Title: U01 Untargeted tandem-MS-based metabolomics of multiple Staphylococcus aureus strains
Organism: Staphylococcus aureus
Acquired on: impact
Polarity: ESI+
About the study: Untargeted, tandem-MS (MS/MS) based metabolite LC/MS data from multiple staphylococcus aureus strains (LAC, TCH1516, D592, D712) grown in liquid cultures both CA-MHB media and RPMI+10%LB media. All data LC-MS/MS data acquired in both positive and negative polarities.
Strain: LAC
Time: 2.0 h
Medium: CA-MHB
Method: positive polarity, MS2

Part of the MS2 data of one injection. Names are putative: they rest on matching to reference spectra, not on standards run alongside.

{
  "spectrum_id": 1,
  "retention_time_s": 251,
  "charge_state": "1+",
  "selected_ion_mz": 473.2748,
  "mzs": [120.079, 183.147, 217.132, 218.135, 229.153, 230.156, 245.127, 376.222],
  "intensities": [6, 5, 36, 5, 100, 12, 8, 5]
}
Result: Likely formula C25H36N4O5 ([M+H]+, ion C25H37N4O5+).
Structure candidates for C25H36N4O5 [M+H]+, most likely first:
- 19% CCC(C)C(NC(=O)C1CCCN1C(=O)C(Cc1ccccc1)NC(=O)C1CCCN1)C(=O)O (in silico)
- 3% CC(C)CC(NC(=O)C1CCCN1C(=O)C(Cc1ccccc1)NC(=O)C1CCCN1)C(=O)O (in silico)
- 78% other
Peak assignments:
- 376.222: C20H30N3O4+ (C5H7NO lost)
- 245.127: C14H17N2O2+
- 229.153: C11H21N2O3+
- 217.132: C13H17N2O+
- 183.147: C10H19N2O+

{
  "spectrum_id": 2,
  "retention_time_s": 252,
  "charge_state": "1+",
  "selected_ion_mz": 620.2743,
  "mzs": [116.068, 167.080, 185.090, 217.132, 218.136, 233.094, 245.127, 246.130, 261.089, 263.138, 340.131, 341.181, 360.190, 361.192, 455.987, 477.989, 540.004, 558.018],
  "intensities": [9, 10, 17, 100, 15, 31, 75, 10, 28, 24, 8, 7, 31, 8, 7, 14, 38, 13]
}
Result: Likely formula C29H41N5O8S ([M+H]+, ion C29H42N5O8S+).
Structure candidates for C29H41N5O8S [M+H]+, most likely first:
- 23% CSCCC(NC(=O)C(N)CCC(=O)O)C(=O)N1CCCC1C(=O)NC(Cc1ccccc1)C(=O)N1CCCC1C(=O)O (in silico)
- 77% other
Peak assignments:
- 263.138: C14H19N2O3+
- 245.127: C14H17N2O2+
- 217.132: C13H17N2O+
- 185.090: C8H13N2O3+
- 167.080: C8H11N2O2+

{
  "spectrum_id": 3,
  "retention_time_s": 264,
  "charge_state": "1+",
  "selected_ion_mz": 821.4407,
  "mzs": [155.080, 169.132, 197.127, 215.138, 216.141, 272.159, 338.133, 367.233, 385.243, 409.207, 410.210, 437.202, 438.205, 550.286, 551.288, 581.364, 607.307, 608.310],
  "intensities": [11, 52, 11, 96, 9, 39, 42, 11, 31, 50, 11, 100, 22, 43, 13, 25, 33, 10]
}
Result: Likely formula C38H60N8O12 ([M+H]+, ion C38H61N8O12+).
Structure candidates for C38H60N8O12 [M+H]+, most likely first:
- 20% CC(C)CC(NC(=O)C(NC(=O)C1CCCN1C(=O)C(CCC(=O)O)NC(=O)C1CCC(=O)N1)C(C)C)C(=O)NCC(=O)N1CCCC1C(=O)NC(C(=O)O)C(C)C (in silico)
- 80% other
Peak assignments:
- 215.138: C10H19N2O3+
- 197.127: C10H17N2O2+

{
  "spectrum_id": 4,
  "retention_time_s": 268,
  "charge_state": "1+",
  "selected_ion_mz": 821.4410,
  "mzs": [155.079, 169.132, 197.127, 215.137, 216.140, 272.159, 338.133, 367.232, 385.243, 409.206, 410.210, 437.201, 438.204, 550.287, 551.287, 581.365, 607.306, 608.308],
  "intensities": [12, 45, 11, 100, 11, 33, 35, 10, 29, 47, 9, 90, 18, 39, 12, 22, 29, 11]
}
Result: Likely formula C38H60N8O12 ([M+H]+, ion C38H61N8O12+).
Structure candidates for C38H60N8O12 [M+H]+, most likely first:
- 20% CC(C)CC(NC(=O)C(NC(=O)C1CCCN1C(=O)C(CCC(=O)O)NC(=O)C1CCC(=O)N1)C(C)C)C(=O)NCC(=O)N1CCCC1C(=O)NC(C(=O)O)C(C)C (in silico)
- 80% other
Peak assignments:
- 215.137: C10H19N2O3+
- 197.127: C10H17N2O2+

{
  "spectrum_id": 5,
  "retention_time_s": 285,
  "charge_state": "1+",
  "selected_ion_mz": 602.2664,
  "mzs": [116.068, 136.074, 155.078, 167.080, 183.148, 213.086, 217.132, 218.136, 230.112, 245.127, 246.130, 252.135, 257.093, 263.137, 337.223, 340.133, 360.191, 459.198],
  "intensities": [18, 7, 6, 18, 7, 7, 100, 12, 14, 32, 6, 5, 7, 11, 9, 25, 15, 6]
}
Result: Likely formula C29H39N5O7S ([M+H]+, ion C29H40N5O7S+).
Structure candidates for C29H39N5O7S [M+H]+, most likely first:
- 22% CSCCC(NC(=O)C1CCC(=O)N1)C(=O)N1CCCC1C(=O)NC(Cc1ccccc1)C(=O)N1CCCC1C(=O)O (in silico)
- 78% other
Peak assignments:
- 459.198: C26H27N4O4+
- 263.137: C14H19N2O3+
- 245.127: C14H17N2O2+
- 230.112: C9H16N3O4+
- 217.132: C13H17N2O+
- 213.086: C9H13N2O4+
- 183.148: C10H19N2O+
- 167.080: C8H11N2O2+

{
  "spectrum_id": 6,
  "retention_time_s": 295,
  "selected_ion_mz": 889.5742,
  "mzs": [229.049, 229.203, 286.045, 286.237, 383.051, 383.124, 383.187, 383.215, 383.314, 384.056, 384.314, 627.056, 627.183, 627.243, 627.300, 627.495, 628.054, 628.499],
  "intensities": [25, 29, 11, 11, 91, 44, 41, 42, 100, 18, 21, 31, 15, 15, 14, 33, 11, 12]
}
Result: No confident match or formula.

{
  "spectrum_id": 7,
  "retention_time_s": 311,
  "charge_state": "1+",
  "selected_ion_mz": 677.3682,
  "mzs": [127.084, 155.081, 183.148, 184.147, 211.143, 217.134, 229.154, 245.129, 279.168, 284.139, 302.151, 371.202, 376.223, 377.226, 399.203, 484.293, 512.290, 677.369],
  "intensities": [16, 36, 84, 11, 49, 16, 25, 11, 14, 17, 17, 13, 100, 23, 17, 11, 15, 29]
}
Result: Likely formula C36H48N6O7 ([M+H]+, ion C36H49N6O7+).
Peak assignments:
- 677.369: C36H49N6O7+ (precursor)
- 512.290: C32H38N3O3+
- 284.139: C16H18N3O2+
- 279.168: C15H23N2O3+
- 229.154: C11H21N2O3+
- 217.134: C13H17N2O+
- 211.143: C11H19N2O2+
- 183.148: C10H19N2O+
- 155.081: C7H11N2O2+

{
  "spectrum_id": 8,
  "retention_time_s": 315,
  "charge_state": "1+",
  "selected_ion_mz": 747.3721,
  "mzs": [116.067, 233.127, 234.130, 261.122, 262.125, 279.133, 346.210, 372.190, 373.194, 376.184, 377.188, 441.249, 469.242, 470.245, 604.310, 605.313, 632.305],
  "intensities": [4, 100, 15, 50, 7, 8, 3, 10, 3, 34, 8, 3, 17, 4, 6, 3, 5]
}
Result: Likely formula C39H50N6O9 ([M+H]+, ion C39H51N6O9+).
Peak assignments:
- 632.305: C34H42N5O7+
- 376.184: C19H26N3O5+
- 372.190: C20H26N3O4+
- 261.122: C14H17N2O3+
- 233.127: C13H17N2O2+

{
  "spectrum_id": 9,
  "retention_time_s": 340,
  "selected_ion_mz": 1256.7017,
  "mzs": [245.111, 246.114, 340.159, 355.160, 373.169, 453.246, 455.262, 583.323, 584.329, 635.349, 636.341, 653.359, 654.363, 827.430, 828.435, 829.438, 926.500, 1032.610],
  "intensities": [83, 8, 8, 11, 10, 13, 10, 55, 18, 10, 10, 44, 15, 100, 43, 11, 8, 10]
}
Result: Unassigned.

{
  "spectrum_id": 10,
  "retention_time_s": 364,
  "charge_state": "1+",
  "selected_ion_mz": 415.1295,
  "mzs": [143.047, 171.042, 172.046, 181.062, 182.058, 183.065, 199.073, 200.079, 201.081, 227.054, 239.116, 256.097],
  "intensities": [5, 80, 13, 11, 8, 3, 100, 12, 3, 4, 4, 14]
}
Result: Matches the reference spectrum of nafcillin. Formula C21H22N2O5S, ion [M+H]+, structure CCOc1ccc2ccccc2c1C(=O)NC1C(=O)N2C1SC(C)(C)C2C(=O)O.
Peak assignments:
- 239.116: C15H15N2O+
- 182.058: C12H8NO+
- 181.062: C5H13N2O3S+
